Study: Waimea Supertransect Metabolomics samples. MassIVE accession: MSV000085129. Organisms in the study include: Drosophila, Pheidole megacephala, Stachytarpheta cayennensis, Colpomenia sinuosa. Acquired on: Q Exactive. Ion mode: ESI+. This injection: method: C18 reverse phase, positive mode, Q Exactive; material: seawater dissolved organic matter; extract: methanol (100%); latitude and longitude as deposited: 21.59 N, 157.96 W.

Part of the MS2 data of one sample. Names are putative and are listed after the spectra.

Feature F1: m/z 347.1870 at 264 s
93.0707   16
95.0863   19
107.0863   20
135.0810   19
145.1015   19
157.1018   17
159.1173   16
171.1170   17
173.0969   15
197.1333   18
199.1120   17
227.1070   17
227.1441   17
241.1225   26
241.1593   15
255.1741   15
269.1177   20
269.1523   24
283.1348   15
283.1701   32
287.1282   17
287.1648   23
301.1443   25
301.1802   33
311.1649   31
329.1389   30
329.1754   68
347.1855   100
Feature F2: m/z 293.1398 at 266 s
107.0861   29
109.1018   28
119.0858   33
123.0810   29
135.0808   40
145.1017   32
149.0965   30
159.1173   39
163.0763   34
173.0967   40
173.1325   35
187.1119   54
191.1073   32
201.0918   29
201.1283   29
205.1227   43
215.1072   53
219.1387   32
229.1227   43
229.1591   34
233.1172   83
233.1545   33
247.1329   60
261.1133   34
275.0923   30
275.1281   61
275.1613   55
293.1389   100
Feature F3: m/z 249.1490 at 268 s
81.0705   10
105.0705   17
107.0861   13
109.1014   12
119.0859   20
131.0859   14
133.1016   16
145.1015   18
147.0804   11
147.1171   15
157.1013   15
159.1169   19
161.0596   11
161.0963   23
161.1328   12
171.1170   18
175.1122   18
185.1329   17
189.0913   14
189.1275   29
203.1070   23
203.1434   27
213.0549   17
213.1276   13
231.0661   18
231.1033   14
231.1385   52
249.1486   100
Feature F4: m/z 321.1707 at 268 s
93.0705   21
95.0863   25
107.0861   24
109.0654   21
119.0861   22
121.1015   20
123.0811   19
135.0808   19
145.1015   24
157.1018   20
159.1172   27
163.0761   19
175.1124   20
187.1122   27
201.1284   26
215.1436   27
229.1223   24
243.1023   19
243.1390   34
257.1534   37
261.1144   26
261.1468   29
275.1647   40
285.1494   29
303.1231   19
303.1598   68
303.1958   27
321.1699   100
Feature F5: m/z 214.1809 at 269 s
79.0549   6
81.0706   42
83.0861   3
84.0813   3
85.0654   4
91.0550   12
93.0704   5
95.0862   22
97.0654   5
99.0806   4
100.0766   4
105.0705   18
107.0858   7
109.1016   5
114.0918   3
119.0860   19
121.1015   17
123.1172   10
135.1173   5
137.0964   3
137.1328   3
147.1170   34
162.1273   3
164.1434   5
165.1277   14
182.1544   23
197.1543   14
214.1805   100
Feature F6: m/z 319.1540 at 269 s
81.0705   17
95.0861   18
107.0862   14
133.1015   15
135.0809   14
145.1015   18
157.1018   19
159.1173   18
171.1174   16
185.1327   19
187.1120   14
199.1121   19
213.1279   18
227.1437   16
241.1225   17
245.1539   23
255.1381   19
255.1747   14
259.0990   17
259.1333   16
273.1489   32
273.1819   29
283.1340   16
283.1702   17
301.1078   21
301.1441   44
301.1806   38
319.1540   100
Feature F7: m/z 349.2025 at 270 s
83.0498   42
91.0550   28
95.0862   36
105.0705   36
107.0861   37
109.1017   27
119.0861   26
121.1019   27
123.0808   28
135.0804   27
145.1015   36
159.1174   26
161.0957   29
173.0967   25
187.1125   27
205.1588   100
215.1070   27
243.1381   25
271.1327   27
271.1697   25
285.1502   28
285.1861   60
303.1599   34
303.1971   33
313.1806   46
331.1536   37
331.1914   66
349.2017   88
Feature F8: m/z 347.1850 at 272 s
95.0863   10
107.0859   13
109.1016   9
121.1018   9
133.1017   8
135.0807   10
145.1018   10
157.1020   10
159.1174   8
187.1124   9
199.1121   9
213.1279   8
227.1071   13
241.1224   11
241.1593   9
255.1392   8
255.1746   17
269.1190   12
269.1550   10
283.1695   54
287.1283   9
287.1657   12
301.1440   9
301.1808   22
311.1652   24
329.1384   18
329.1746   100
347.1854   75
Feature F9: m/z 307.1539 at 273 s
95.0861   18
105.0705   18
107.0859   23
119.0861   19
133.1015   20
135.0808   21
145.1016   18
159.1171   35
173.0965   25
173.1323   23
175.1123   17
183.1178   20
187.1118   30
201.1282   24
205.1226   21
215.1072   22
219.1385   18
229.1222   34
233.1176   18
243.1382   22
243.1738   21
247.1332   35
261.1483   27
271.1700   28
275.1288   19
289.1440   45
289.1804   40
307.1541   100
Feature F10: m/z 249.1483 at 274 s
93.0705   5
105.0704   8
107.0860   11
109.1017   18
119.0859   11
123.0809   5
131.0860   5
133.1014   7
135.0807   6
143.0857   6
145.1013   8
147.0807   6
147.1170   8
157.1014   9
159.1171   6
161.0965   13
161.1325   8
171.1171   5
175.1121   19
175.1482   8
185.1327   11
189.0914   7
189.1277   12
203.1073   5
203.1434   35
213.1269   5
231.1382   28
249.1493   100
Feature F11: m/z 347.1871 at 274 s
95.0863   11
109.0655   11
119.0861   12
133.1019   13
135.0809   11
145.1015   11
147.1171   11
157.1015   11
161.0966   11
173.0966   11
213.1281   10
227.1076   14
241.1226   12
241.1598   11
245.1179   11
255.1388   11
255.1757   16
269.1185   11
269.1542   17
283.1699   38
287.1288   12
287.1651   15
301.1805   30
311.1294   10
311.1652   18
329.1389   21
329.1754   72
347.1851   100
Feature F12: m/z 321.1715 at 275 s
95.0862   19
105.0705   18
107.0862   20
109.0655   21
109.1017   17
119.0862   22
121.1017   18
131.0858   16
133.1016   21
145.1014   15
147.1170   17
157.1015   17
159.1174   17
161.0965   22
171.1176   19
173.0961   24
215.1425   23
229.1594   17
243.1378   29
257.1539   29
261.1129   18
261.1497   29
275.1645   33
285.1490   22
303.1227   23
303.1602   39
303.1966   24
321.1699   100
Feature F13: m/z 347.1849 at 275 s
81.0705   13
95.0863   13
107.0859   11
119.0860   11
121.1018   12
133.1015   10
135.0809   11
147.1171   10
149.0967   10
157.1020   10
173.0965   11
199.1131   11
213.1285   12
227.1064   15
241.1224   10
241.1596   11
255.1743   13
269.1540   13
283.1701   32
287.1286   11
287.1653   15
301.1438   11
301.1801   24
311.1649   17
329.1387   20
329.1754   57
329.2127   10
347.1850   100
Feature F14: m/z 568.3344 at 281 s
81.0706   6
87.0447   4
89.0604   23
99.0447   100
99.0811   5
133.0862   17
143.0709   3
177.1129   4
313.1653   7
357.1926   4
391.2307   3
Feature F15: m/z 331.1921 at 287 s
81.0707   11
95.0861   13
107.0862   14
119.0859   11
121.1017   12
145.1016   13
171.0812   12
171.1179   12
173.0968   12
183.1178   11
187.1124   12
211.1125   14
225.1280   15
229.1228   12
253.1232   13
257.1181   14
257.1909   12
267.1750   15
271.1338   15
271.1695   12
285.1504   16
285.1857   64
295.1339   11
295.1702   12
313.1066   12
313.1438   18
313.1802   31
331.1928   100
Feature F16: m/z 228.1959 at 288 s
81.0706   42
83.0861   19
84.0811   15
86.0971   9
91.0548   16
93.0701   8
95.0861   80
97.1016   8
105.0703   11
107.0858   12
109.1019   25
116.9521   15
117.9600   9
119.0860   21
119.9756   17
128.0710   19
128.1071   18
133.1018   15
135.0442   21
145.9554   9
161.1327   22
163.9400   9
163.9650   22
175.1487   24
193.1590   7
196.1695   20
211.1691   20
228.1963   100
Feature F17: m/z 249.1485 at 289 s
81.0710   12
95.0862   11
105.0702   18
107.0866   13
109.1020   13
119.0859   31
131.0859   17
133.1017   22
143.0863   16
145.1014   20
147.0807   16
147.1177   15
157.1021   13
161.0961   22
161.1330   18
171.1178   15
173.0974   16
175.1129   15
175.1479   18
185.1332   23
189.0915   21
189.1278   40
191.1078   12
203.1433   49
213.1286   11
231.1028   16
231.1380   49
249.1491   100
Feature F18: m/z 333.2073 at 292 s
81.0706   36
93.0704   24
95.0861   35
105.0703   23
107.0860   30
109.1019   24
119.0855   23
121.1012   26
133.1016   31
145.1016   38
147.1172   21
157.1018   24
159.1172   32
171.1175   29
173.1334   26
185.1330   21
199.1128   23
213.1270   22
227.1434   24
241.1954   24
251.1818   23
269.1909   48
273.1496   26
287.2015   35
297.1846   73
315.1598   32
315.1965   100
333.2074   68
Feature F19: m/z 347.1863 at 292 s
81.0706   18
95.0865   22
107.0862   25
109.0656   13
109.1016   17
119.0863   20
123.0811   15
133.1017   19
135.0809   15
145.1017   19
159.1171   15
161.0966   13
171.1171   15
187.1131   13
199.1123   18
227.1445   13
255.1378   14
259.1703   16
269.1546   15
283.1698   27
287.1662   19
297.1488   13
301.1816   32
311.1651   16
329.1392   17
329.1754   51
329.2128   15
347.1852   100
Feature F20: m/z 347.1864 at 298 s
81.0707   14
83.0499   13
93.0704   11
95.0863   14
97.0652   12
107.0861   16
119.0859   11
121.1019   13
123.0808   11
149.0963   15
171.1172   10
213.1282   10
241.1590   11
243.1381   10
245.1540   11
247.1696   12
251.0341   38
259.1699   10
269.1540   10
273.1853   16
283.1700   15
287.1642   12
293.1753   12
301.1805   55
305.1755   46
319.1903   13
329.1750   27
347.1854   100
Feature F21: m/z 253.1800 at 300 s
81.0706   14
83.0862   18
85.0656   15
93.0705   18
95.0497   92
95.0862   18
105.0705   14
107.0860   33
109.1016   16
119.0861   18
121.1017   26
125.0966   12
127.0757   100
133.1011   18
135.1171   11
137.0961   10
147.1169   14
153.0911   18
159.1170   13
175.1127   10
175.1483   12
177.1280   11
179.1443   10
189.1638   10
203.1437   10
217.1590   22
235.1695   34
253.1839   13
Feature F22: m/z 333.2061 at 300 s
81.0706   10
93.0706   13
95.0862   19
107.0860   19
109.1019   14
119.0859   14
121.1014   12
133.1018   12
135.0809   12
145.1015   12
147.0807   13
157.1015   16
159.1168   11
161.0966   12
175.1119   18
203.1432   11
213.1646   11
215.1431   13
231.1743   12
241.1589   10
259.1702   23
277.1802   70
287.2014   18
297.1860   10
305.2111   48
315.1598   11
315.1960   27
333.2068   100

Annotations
F1 (347.1870): Composition C20H27O5+; not identified further.
Peak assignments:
347.1855 = C20H27O5+ precursor
329.1754 = C20H25O4+ loss of H2O
311.1649 = C20H23O3+ loss of 2 H2O
301.1802 = C19H25O3+ loss of CH2O2
301.1443 = C18H21O4+ loss of C2H6O
287.1648 = C18H23O3+ loss of C2H4O2
287.1282 = C17H19O4+ loss of C3H8O
283.1701 = C19H23O2+ loss of CH2O2 + H2O
283.1348 = C18H19O3+ loss of C2H8O2
269.1177 = C17H17O3+ loss of C3H10O2
255.1741 = C18H23O+ loss of C2H4O4
241.1593 = C17H21O+
241.1225 = C16H17O2+
227.1441 = C16H19O+
227.1070 = C15H15O2+
199.1120 = C14H15O+
197.1333 = C15H17+
173.0969 = C12H13O+
171.1170 = C13H15+
159.1173 = C12H15+
157.1018 = C12H13+
145.1015 = C11H13+
135.0810 = C9H11O+
107.0863 = C8H11+
95.0863 = C7H11+
93.0707 = C7H9+
F2 (293.1398): Composition C16H21O5+; not identified further. Confidence 1.00.
Peak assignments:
293.1389 = C16H21O5+ precursor
275.1281 = C16H19O4+ loss of H2O
261.1133 = C15H17O4+ loss of CH4O
247.1329 = C15H19O3+ loss of CH2O2
233.1172 = C14H17O3+ loss of C2H4O2
229.1227 = C15H17O2+ loss of CH2O2 + H2O
219.1387 = C14H19O2+ loss of C2H2O3
215.1072 = C14H15O2+ loss of C2H6O3
205.1227 = C13H17O2+ loss of C3H4O3
201.1283 = C14H17O+ loss of C2H4O4
201.0918 = C13H13O2+ loss of C3H8O3
191.1073 = C12H15O2+
187.1119 = C13H15O+
173.1325 = C13H17+
173.0967 = C12H13O+
163.0763 = C10H11O2+
159.1173 = C12H15+
149.0965 = C10H13O+
145.1017 = C11H13+
135.0808 = C9H11O+
123.0810 = C8H11O+
119.0858 = C9H11+
109.1018 = C8H13+
107.0861 = C8H11+
F3 (249.1490): Composition C15H21O3+; not identified further. Class: Prenol lipids.
Peak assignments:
249.1486 = C15H21O3+ precursor
231.1385 = C15H19O2+ loss of H2O
213.1276 = C15H17O+ loss of 2 H2O
203.1434 = C14H19O+ loss of CH2O2
203.1070 = C13H15O2+ loss of C2H6O
189.1275 = C13H17O+ loss of C2H4O2
189.0913 = C12H13O2+ loss of C3H8O
185.1329 = C14H17+ loss of CH2O2 + H2O
175.1122 = C12H15O+ loss of C3H6O2
171.1170 = C13H15+ loss of C2H6O3
161.1328 = C12H17+ loss of C3H4O3
161.0963 = C11H13O+ loss of C4H8O2
161.0596 = C10H9O2+ loss of C5H12O
159.1169 = C12H15+ loss of C3H6O3
157.1013 = C12H13+ loss of C3H8O3
147.1171 = C11H15+
147.0804 = C10H11O+
145.1015 = C11H13+
133.1016 = C10H13+
131.0859 = C10H11+
119.0859 = C9H11+
109.1014 = C8H13+
107.0861 = C8H11+
105.0705 = C8H9+
81.0705 = C6H9+
Candidates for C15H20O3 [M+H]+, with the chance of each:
Damsin, C=C1C(=O)OC2C1CCC(C)C1CCC(=O)C12C 0.09
parthenolide, C=C1C(=O)OC2C1CCC(C)=CCCC1(C)OC21 0.08
not listed 0.83
F4 (321.1707): Composition C18H25O5+; not identified further.
Peak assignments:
321.1699 = C18H25O5+ precursor
303.1598 = C18H23O4+ loss of H2O
285.1494 = C18H21O3+ loss of 2 H2O
275.1647 = C17H23O3+ loss of CH2O2
261.1144 = C15H17O4+ loss of C3H8O
257.1534 = C17H21O2+ loss of CH2O2 + H2O
243.1390 = C16H19O2+ loss of C2H6O3
243.1023 = C15H15O3+ loss of C3H10O2
229.1223 = C15H17O2+ loss of C3H8O3
215.1436 = C15H19O+
201.1284 = C14H17O+
187.1122 = C13H15O+
175.1124 = C12H15O+
163.0761 = C10H11O2+
159.1172 = C12H15+
157.1018 = C12H13+
145.1015 = C11H13+
135.0808 = C9H11O+
123.0811 = C8H11O+
121.1015 = C9H13+
119.0861 = C9H11+
109.0654 = C7H9O+
107.0861 = C8H11+
95.0863 = C7H11+
93.0705 = C7H9+
F5 (214.1809): Likely formula C12H23NO2 ([M+H]+, ion C12H24NO2+).
Peak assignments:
214.1805 = C12H24NO2+ precursor
197.1543 = C12H21O2+ loss of NH3
182.1544 = C11H20NO+ loss of CH4O
165.1277 = C11H17O+ loss of CH7NO
164.1434 = C11H18N+ loss of CH6O2
147.1170 = C11H15+ loss of CH9NO2
137.1328 = C10H17+ loss of C2H7NO2
137.0964 = C9H13O+ loss of C3H11NO
135.1173 = C10H15+ loss of C2H9NO2
123.1172 = C9H15+ loss of C3H9NO2
121.1015 = C9H13+ loss of C3H11NO2
119.0860 = C9H11+ loss of C3H13NO2
114.0918 = C6H12NO+
109.1016 = C8H13+
107.0858 = C8H11+
105.0705 = C8H9+
100.0766 = C5H10NO+
99.0806 = C6H11O+
97.0654 = C6H9O+
95.0862 = C7H11+
93.0704 = C7H9+
91.0550 = C7H7+
85.0654 = C5H9O+
84.0813 = C5H10N+
83.0861 = C6H11+
81.0706 = C6H9+
79.0549 = C6H7+
F6 (319.1540): Composition C18H23O5+; not identified further.
Peak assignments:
319.1540 = C18H23O5+ precursor
301.1441 = C18H21O4+ loss of H2O
283.1340 = C18H19O3+ loss of 2 H2O
273.1489 = C17H21O3+ loss of CH2O2
259.1333 = C16H19O3+ loss of C2H4O2
259.0990 = C15H15O4+ loss of C3H8O
255.1381 = C17H19O2+ loss of CH2O2 + H2O
245.1539 = C16H21O2+ loss of C2H2O3
241.1225 = C16H17O2+ loss of C2H6O3
227.1437 = C16H19O+ loss of C2H4O4
213.1279 = C15H17O+
199.1121 = C14H15O+
187.1120 = C13H15O+
185.1327 = C14H17+
171.1174 = C13H15+
159.1173 = C12H15+
157.1018 = C12H13+
145.1015 = C11H13+
135.0809 = C9H11O+
133.1015 = C10H13+
107.0862 = C8H11+
95.0861 = C7H11+
81.0705 = C6H9+
F7 (349.2025): Composition C20H29O5+; not identified further. Confidence 0.98.
Peak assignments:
349.2017 = C20H29O5+ precursor
331.1914 = C20H27O4+ loss of H2O
313.1806 = C20H25O3+ loss of 2 H2O
303.1971 = C19H27O3+ loss of CH2O2
303.1599 = C18H23O4+ loss of C2H6O
285.1861 = C19H25O2+ loss of CH2O2 + H2O
285.1502 = C18H21O3+ loss of C2H8O2
271.1697 = C18H23O2+ loss of C2H6O3
271.1327 = C17H19O3+ loss of C3H10O2
243.1381 = C16H19O2+
215.1070 = C14H15O2+
205.1588 = C14H21O+
187.1125 = C13H15O+
173.0967 = C12H13O+
159.1174 = C12H15+
145.1015 = C11H13+
135.0804 = C9H11O+
123.0808 = C8H11O+
121.1019 = C9H13+
119.0861 = C9H11+
109.1017 = C8H13+
107.0861 = C8H11+
105.0705 = C8H9+
95.0862 = C7H11+
91.0550 = C7H7+
83.0498 = C5H7O+
F8 (347.1850): Composition C20H27O5+; not identified further.
Peak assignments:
347.1854 = C20H27O5+ precursor
329.1746 = C20H25O4+ loss of H2O
311.1652 = C20H23O3+ loss of 2 H2O
301.1808 = C19H25O3+ loss of CH2O2
301.1440 = C18H21O4+ loss of C2H6O
287.1657 = C18H23O3+ loss of C2H4O2
287.1283 = C17H19O4+ loss of C3H8O
283.1695 = C19H23O2+ loss of CH2O2 + H2O
269.1550 = C18H21O2+ loss of C2H6O3
269.1190 = C17H17O3+ loss of C3H10O2
255.1746 = C18H23O+ loss of C2H4O4
255.1392 = C17H19O2+ loss of C3H8O3
241.1593 = C17H21O+
241.1224 = C16H17O2+
227.1071 = C15H15O2+
213.1279 = C15H17O+
199.1121 = C14H15O+
187.1124 = C13H15O+
159.1174 = C12H15+
157.1020 = C12H13+
145.1018 = C11H13+
135.0807 = C9H11O+
133.1017 = C10H13+
121.1018 = C9H13+
109.1016 = C8H13+
107.0859 = C8H11+
95.0863 = C7H11+
F9 (307.1539): Composition C17H23O5+; not identified further. Confidence 1.00.
Peak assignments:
307.1541 = C17H23O5+ precursor
289.1440 = C17H21O4+ loss of H2O
275.1288 = C16H19O4+ loss of CH4O
261.1483 = C16H21O3+ loss of CH2O2
247.1332 = C15H19O3+ loss of C2H4O2
243.1382 = C16H19O2+ loss of CH2O2 + H2O
233.1176 = C14H17O3+ loss of C3H6O2
229.1222 = C15H17O2+ loss of C2H6O3
219.1385 = C14H19O2+ loss of C3H4O3
215.1072 = C14H15O2+ loss of C3H8O3
205.1226 = C13H17O2+
201.1282 = C14H17O+
187.1118 = C13H15O+
183.1178 = C14H15+
175.1123 = C12H15O+
173.1323 = C13H17+
173.0965 = C12H13O+
159.1171 = C12H15+
145.1016 = C11H13+
135.0808 = C9H11O+
133.1015 = C10H13+
119.0861 = C9H11+
107.0859 = C8H11+
105.0705 = C8H9+
95.0861 = C7H11+
F10 (249.1483): Likely formula C15H20O3 ([M+H]+, ion C15H21O3+). Confidence 0.95.
Peak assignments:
249.1493 = C15H21O3+ precursor
231.1382 = C15H19O2+ loss of H2O
203.1434 = C14H19O+ loss of CH2O2
203.1073 = C13H15O2+ loss of C2H6O
189.1277 = C13H17O+ loss of C2H4O2
189.0914 = C12H13O2+ loss of C3H8O
185.1327 = C14H17+ loss of CH2O2 + H2O
175.1482 = C13H19+ loss of C2H2O3
175.1121 = C12H15O+ loss of C3H6O2
171.1171 = C13H15+ loss of C2H6O3
161.1325 = C12H17+ loss of C3H4O3
161.0965 = C11H13O+ loss of C4H8O2
159.1171 = C12H15+ loss of C3H6O3
157.1014 = C12H13+ loss of C3H8O3
147.1170 = C11H15+
147.0807 = C10H11O+
145.1013 = C11H13+
143.0857 = C11H11+
135.0807 = C9H11O+
133.1014 = C10H13+
131.0860 = C10H11+
123.0809 = C8H11O+
119.0859 = C9H11+
109.1017 = C8H13+
107.0860 = C8H11+
105.0704 = C8H9+
93.0705 = C7H9+
Candidates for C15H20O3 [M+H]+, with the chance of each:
Terrecyclic Acid, C=C1C(=O)CC2C3CCC(C(=O)O)C12CC3(C)C 0.07
CC1=C2CC3OC3(C)C2CC2C(C1)OC(=O)C2C 0.07
not listed 0.86
F11 (347.1871): Composition C20H27O5+; not identified further.
Peak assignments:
347.1851 = C20H27O5+ precursor
329.1754 = C20H25O4+ loss of H2O
311.1652 = C20H23O3+ loss of 2 H2O
301.1805 = C19H25O3+ loss of CH2O2
287.1651 = C18H23O3+ loss of C2H4O2
287.1288 = C17H19O4+ loss of C3H8O
283.1699 = C19H23O2+ loss of CH2O2 + H2O
269.1542 = C18H21O2+ loss of C2H6O3
269.1185 = C17H17O3+ loss of C3H10O2
255.1757 = C18H23O+ loss of C2H4O4
255.1388 = C17H19O2+ loss of C3H8O3
245.1179 = C15H17O3+
241.1598 = C17H21O+
241.1226 = C16H17O2+
227.1076 = C15H15O2+
213.1281 = C15H17O+
173.0966 = C12H13O+
161.0966 = C11H13O+
157.1015 = C12H13+
147.1171 = C11H15+
145.1015 = C11H13+
135.0809 = C9H11O+
133.1019 = C10H13+
119.0861 = C9H11+
109.0655 = C7H9O+
95.0863 = C7H11+
F12 (321.1715): Composition C18H25O5+; not identified further.
Peak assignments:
321.1699 = C18H25O5+ precursor
303.1602 = C18H23O4+ loss of H2O
285.1490 = C18H21O3+ loss of 2 H2O
275.1645 = C17H23O3+ loss of CH2O2
261.1497 = C16H21O3+ loss of C2H4O2
261.1129 = C15H17O4+ loss of C3H8O
257.1539 = C17H21O2+ loss of CH2O2 + H2O
243.1378 = C16H19O2+ loss of C2H6O3
229.1594 = C16H21O+ loss of C2H4O4
173.0961 = C12H13O+
171.1176 = C13H15+
161.0965 = C11H13O+
159.1174 = C12H15+
157.1015 = C12H13+
147.1170 = C11H15+
145.1014 = C11H13+
133.1016 = C10H13+
131.0858 = C10H11+
121.1017 = C9H13+
119.0862 = C9H11+
109.1017 = C8H13+
109.0655 = C7H9O+
107.0862 = C8H11+
105.0705 = C8H9+
95.0862 = C7H11+
F13 (347.1849): Composition C20H27O5+; not identified further. Confidence 1.00.
Peak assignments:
347.1850 = C20H27O5+ precursor
329.1754 = C20H25O4+ loss of H2O
311.1649 = C20H23O3+ loss of 2 H2O
301.1801 = C19H25O3+ loss of CH2O2
301.1438 = C18H21O4+ loss of C2H6O
287.1653 = C18H23O3+ loss of C2H4O2
287.1286 = C17H19O4+ loss of C3H8O
283.1701 = C19H23O2+ loss of CH2O2 + H2O
269.1540 = C18H21O2+ loss of C2H6O3
255.1743 = C18H23O+ loss of C2H4O4
241.1596 = C17H21O+
241.1224 = C16H17O2+
227.1064 = C15H15O2+
213.1285 = C15H17O+
199.1131 = C14H15O+
173.0965 = C12H13O+
157.1020 = C12H13+
149.0967 = C10H13O+
147.1171 = C11H15+
135.0809 = C9H11O+
133.1015 = C10H13+
121.1018 = C9H13+
119.0860 = C9H11+
107.0859 = C8H11+
95.0863 = C7H11+
81.0705 = C6H9+
F14 (568.3344): Likely formula C26H46O12 ([M+NH4]+, ion C26H50NO12+). Confidence 0.98.
Peak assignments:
133.0862 = C6H13O3+
99.0811 = C6H11O+
99.0447 = C5H7O2+
89.0604 = C4H9O2+
87.0447 = C4H7O2+
81.0706 = C6H9+
F15 (331.1921): Composition C20H27O4+; not identified further. Confidence 1.00.
Peak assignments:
331.1928 = C20H27O4+ precursor
313.1802 = C20H25O3+ loss of H2O
295.1702 = C20H23O2+ loss of 2 H2O
285.1857 = C19H25O2+ loss of CH2O2
285.1504 = C18H21O3+ loss of C2H6O
271.1695 = C18H23O2+ loss of C2H4O2
271.1338 = C17H19O3+ loss of C3H8O
267.1750 = C19H23O+ loss of CH2O2 + H2O
257.1909 = C18H25O+ loss of C2H2O3
257.1181 = C16H17O3+ loss of C4H10O
253.1232 = C17H17O2+ loss of C3H10O2
229.1228 = C15H17O2+
225.1280 = C16H17O+
211.1125 = C15H15O+
187.1124 = C13H15O+
183.1178 = C14H15+
173.0968 = C12H13O+
171.1179 = C13H15+
171.0812 = C12H11O+
145.1016 = C11H13+
121.1017 = C9H13+
119.0859 = C9H11+
107.0862 = C8H11+
95.0861 = C7H11+
81.0707 = C6H9+
F16 (228.1959): Composition C13H26NO2+; not identified further. Confidence 0.99.
Peak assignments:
228.1963 = C13H26NO2+ precursor
211.1691 = C13H23O2+ loss of NH3
196.1695 = C12H22NO+ loss of CH4O
193.1590 = C13H21O+ loss of H2O + NH3
175.1487 = C13H19+ loss of 2 H2O + NH3
161.1327 = C12H17+ loss of CH9NO2
133.1018 = C10H13+ loss of C3H13NO2
119.0860 = C9H11+
109.1019 = C8H13+
107.0858 = C8H11+
105.0703 = C8H9+
97.1016 = C7H13+
95.0861 = C7H11+
93.0701 = C7H9+
91.0548 = C7H7+
83.0861 = C6H11+
81.0706 = C6H9+
F17 (249.1485): Composition C15H21O3+; not identified further.
Peak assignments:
249.1491 = C15H21O3+ precursor
231.1380 = C15H19O2+ loss of H2O
213.1286 = C15H17O+ loss of 2 H2O
203.1433 = C14H19O+ loss of CH2O2
191.1078 = C12H15O2+ loss of C3H6O
189.1278 = C13H17O+ loss of C2H4O2
189.0915 = C12H13O2+ loss of C3H8O
185.1332 = C14H17+ loss of CH2O2 + H2O
175.1479 = C13H19+ loss of C2H2O3
175.1129 = C12H15O+ loss of C3H6O2
173.0974 = C12H13O+ loss of C3H8O2
171.1178 = C13H15+ loss of C2H6O3
161.1330 = C12H17+ loss of C3H4O3
161.0961 = C11H13O+ loss of C4H8O2
157.1021 = C12H13+ loss of C3H8O3
147.1177 = C11H15+
147.0807 = C10H11O+
145.1014 = C11H13+
143.0863 = C11H11+
133.1017 = C10H13+
131.0859 = C10H11+
119.0859 = C9H11+
109.1020 = C8H13+
107.0866 = C8H11+
105.0702 = C8H9+
95.0862 = C7H11+
81.0710 = C6H9+
F18 (333.2073): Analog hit: FA 20:5;O | [M+H-H2O]+ | delta +31.9898 | +O2. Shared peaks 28, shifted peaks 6. Ion formula C20H29O4+. Treat the relationship as a lead only.
Peak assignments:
333.2074 = C20H29O4+ precursor
315.1965 = C20H27O3+ loss of H2O
297.1846 = C20H25O2+ loss of 2 H2O
273.1496 = C17H21O3+ loss of C3H8O
241.1954 = C18H25+ loss of C2H4O4
199.1128 = C14H15O+
185.1330 = C14H17+
173.1334 = C13H17+
171.1175 = C13H15+
159.1172 = C12H15+
157.1018 = C12H13+
147.1172 = C11H15+
145.1016 = C11H13+
133.1016 = C10H13+
121.1012 = C9H13+
119.0855 = C9H11+
109.1019 = C8H13+
107.0860 = C8H11+
105.0703 = C8H9+
95.0861 = C7H11+
93.0704 = C7H9+
81.0706 = C6H9+
F19 (347.1863): Composition C20H27O5+; not identified further.
Peak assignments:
347.1852 = C20H27O5+ precursor
329.1754 = C20H25O4+ loss of H2O
311.1651 = C20H23O3+ loss of 2 H2O
301.1816 = C19H25O3+ loss of CH2O2
297.1488 = C19H21O3+ loss of CH6O2
287.1662 = C18H23O3+ loss of C2H4O2
283.1698 = C19H23O2+ loss of CH2O2 + H2O
269.1546 = C18H21O2+ loss of C2H6O3
259.1703 = C17H23O2+ loss of C3H4O3
255.1378 = C17H19O2+ loss of C3H8O3
227.1445 = C16H19O+
199.1123 = C14H15O+
187.1131 = C13H15O+
171.1171 = C13H15+
161.0966 = C11H13O+
159.1171 = C12H15+
145.1017 = C11H13+
135.0809 = C9H11O+
133.1017 = C10H13+
123.0811 = C8H11O+
119.0863 = C9H11+
109.1016 = C8H13+
109.0656 = C7H9O+
107.0862 = C8H11+
95.0865 = C7H11+
81.0706 = C6H9+
F20 (347.1864): Composition C20H27O5+; not identified further.
Peak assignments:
347.1854 = C20H27O5+ precursor
329.1750 = C20H25O4+ loss of H2O
319.1903 = C19H27O4+ loss of CO
305.1755 = C18H25O4+ loss of C2H2O
301.1805 = C19H25O3+ loss of CH2O2
293.1753 = C17H25O4+ loss of C3H2O
287.1642 = C18H23O3+ loss of C2H4O2
283.1700 = C19H23O2+ loss of CH2O2 + H2O
273.1853 = C18H25O2+ loss of C2H2O3
269.1540 = C18H21O2+ loss of C2H6O3
259.1699 = C17H23O2+ loss of C3H4O3
247.1696 = C16H23O2+
245.1540 = C16H21O2+
243.1381 = C16H19O2+
241.1590 = C17H21O+
213.1282 = C15H17O+
171.1172 = C13H15+
149.0963 = C10H13O+
123.0808 = C8H11O+
121.1019 = C9H13+
119.0859 = C9H11+
107.0861 = C8H11+
97.0652 = C6H9O+
95.0863 = C7H11+
93.0704 = C7H9+
83.0499 = C5H7O+
81.0707 = C6H9+
F21 (253.1800): Likely formula C15H24O3 ([M+H]+, ion C15H25O3+).
Peak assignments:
253.1839 = C15H25O3+ precursor
235.1695 = C15H23O2+ loss of H2O
217.1590 = C15H21O+ loss of 2 H2O
203.1437 = C14H19O+ loss of CH6O2
189.1638 = C14H21+ loss of CH2O2 + H2O
179.1443 = C12H19O+ loss of C3H6O2
177.1280 = C12H17O+ loss of C3H8O2
175.1483 = C13H19+ loss of C2H6O3
175.1127 = C12H15O+ loss of C3H10O2
159.1170 = C12H15+ loss of C3H10O3
153.0911 = C9H13O2+
147.1169 = C11H15+
137.0961 = C9H13O+
135.1171 = C10H15+
133.1011 = C10H13+
127.0757 = C7H11O2+
125.0966 = C8H13O+
121.1017 = C9H13+
119.0861 = C9H11+
109.1016 = C8H13+
107.0860 = C8H11+
105.0705 = C8H9+
95.0862 = C7H11+
95.0497 = C6H7O+
93.0705 = C7H9+
85.0656 = C5H9O+
83.0862 = C6H11+
81.0706 = C6H9+
F22 (333.2061): Composition C20H29O4+; not identified further. Confidence 1.00.
Peak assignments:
333.2068 = C20H29O4+ precursor
315.1960 = C20H27O3+ loss of H2O
305.2111 = C19H29O3+ loss of CO
297.1860 = C20H25O2+ loss of 2 H2O
287.2014 = C19H27O2+ loss of CH2O2
277.1802 = C17H25O3+ loss of C3H4O
259.1702 = C17H23O2+ loss of C3H6O2
241.1589 = C17H21O+ loss of C3H8O3
231.1743 = C16H23O+
215.1431 = C15H19O+
213.1646 = C16H21+
203.1432 = C14H19O+
175.1119 = C12H15O+
161.0966 = C11H13O+
159.1168 = C12H15+
157.1015 = C12H13+
147.0807 = C10H11O+
145.1015 = C11H13+
135.0809 = C9H11O+
133.1018 = C10H13+
121.1014 = C9H13+
119.0859 = C9H11+
109.1019 = C8H13+
107.0860 = C8H11+
95.0862 = C7H11+
93.0706 = C7H9+
81.0706 = C6H9+
